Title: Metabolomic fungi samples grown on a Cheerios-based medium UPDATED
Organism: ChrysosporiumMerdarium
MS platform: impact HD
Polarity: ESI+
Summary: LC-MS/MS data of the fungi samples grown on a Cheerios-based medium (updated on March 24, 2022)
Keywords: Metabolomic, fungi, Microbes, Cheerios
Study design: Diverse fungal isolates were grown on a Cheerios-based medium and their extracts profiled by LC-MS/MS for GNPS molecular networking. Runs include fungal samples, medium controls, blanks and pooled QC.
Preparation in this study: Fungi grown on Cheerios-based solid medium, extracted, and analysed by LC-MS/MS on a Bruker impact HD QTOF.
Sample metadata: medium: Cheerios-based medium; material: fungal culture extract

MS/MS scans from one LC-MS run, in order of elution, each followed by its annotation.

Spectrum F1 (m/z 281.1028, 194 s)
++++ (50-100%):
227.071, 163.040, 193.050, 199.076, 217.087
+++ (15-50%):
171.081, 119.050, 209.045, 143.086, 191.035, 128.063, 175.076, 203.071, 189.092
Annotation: C14H17O6+; most likely C14H16O6 as [M+H]+. No structure assigned.
Peaks:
  227.071 = C14H11O3+ (3 H2O lost)
  217.087 = C13H13O3+ (CH2O2 + H2O lost)
  209.045 = C10H9O5+ (C4H8O lost)
  203.071 = C12H11O3+ (C2H6O3 lost)
  199.076 = C13H11O2+ (CH6O4 lost)
  193.050 = C10H9O4+ (C4H8O2 lost)
  191.035 = C10H7O4+ (C4H10O2 lost)
  189.092 = C12H13O2+ (C2H4O4 lost)
  175.076 = C11H11O2+
  171.081 = C12H11O+
  163.040 = C9H7O3+
  143.086 = C11H11+
  128.063 = C10H8+•
  119.050 = C8H7O+
Candidates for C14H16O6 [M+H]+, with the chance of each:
  Gravolenic acid, CC(C)(O)C1Cc2c(O)c(O)cc(C=CC(=O)O)c2O1 0.11
  not listed 0.89

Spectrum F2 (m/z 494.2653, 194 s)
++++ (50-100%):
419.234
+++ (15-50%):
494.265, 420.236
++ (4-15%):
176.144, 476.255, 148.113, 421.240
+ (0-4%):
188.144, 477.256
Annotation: Tentative: Paraherquamide (C28H35N3O5, [M+H]+), C12(CC34CN5CCC(C)(O)C5(CC3C1(C)C)C(=O)N4C)C(=O)Nc1c2ccc2c1OC=CC(C)(C)O2, or a close isomer. (Organoheterocyclic compounds / Azaspirodecane derivatives).
Peaks:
  494.265 = C28H36N3O5+ precursor
  476.255 = C28H34N3O4+ (H2O lost)
  419.234 = C26H31N2O3+ (C2H5NO2 lost)
  188.144 = C13H18N+
  176.144 = C12H18N+
  148.113 = C10H14N+

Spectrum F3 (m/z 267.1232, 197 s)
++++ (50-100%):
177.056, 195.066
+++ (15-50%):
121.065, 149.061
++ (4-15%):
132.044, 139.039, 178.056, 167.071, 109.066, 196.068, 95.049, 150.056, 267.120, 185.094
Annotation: The ion is C14H19O5+.
Peaks:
  195.066 = C10H11O4+ (C4H8O lost)
  177.056 = C10H9O3+ (C4H10O2 lost)
  167.071 = C9H11O3+
  149.061 = C9H9O2+
  139.039 = C7H7O3+
  121.065 = C8H9O+
  95.049 = C6H7O+

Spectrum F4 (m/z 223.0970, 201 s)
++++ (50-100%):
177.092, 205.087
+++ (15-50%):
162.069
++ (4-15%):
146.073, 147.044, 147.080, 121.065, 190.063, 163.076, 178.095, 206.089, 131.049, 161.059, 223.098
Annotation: C12H15O4+; most likely C12H14O4 as [M+H]+. No structure assigned.
Peaks:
  223.098 = C12H15O4+ precursor
  205.087 = C12H13O3+ (H2O lost)
  177.092 = C11H13O2+ (CH2O2 lost)
  163.076 = C10H11O2+ (C2H4O2 lost)
  162.069 = C10H10O2+•
  161.059 = C10H9O2+ (C2H6O2 lost)
  147.080 = C10H11O+ (C2H4O3 lost)
  147.044 = C9H7O2+ (C3H8O2 lost)
  146.073 = C10H10O+•
  131.049 = C9H7O+ (C3H8O3 lost)
  121.065 = C8H9O+
Candidates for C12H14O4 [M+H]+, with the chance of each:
  dimecrotic acid, COc1ccc(C(C)=CC(=O)O)c(OC)c1 0.34
  3-ethyl-5,7-dimethoxy-3H-2-benzofuran-1-one, CCC1OC(=O)c2c(OC)cc(OC)cc21 0.09
  COc1cc2c(c(OC)c1)C(=O)OC(C)C2 0.05
  5,7-dimethoxy-3,3-dimethyl-2-benzofuran-1-one, COc1cc(OC)c2c(c1)C(C)(C)OC2=O 0.03
  not listed 0.49

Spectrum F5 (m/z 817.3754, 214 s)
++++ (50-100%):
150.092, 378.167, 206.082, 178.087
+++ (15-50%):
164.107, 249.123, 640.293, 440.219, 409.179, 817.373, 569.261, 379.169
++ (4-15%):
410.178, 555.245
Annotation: C42H53N6O11+; most likely C42H52N6O11 as [M+H]+. No structure assigned. Class: Carboxylic acids and derivatives.
Peaks:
  817.373 = C42H53N6O11+ precursor
  440.219 = C24H30N3O5+
  378.167 = C18H24N3O6+
  249.123 = C13H17N2O3+
  206.082 = C11H12NO3+
  178.087 = C10H12NO2+
  164.107 = C10H14NO+
  150.092 = C9H12NO+

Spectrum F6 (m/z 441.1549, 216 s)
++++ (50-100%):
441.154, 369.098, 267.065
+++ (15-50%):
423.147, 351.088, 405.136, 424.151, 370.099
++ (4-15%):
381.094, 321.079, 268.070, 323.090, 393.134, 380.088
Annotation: The ion is C24H25O8+.
Peaks:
  441.154 = C24H25O8+ precursor
  424.151 = C24H24O7+•
  423.147 = C24H23O7+ (H2O lost)
  405.136 = C24H21O6+ (2 H2O lost)
  393.134 = C23H21O6+ (CH4O2 lost)
  380.088 = C21H16O7+•
  369.098 = C20H17O7+ (C4H8O lost)
  351.088 = C20H15O6+ (C4H10O2 lost)
  267.065 = C16H11O4+

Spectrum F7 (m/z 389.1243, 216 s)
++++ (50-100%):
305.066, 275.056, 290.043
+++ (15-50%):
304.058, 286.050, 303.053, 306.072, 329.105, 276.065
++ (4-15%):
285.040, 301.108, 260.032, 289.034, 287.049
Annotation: C20H21O8+; most likely C20H20O8 as [M+H]+. No structure assigned.
Peaks:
  305.066 = C15H13O7+ (C5H8O lost)
  304.058 = C15H12O7+•
  303.053 = C15H11O7+ (C5H10O lost)
  301.108 = C17H17O5+ (C3H4O3 lost)
  290.043 = C14H10O7+•
  289.034 = C14H9O7+
  286.050 = C15H10O6+•
  285.040 = C15H9O6+
  276.065 = C14H12O6+•
  275.056 = C14H11O6+
  260.032 = C13H8O6+•
Candidates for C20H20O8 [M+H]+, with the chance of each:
  COc1c(O)c2c3c(c(O)cc(C)c3c1O)C(=O)C(O)(C(C)(C)C(C)=O)C2=O 0.14
  Isomer of aurantionone, COc1c(O)c2c3c(c(C)cc(O)c3c1O)C(=O)C(O)(C(C)(C)C(C)=O)C2=O 0.14
  peniciherqueinone, COc1c(O)c2c3c(c1O)C(=O)C1(O)C(=C3C(C)=C(O)C2=O)OC(C)C1(C)C 0.04
  not listed 0.68

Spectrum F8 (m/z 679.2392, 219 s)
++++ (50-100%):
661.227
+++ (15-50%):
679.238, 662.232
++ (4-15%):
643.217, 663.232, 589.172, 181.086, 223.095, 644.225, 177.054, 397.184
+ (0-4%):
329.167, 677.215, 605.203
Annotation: Formula only (level 4): C29H35FN6O12, [M+H]+.
Peaks:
  679.238 = C29H36FN6O12+ precursor
  661.227 = C29H34FN6O11+ (H2O lost)
  644.225 = C29H34N5O12+ (H2FN lost)
  643.217 = C29H32FN6O10+ (2 H2O lost)
  589.172 = C25H26FN6O10+ (C4H10O2 lost)
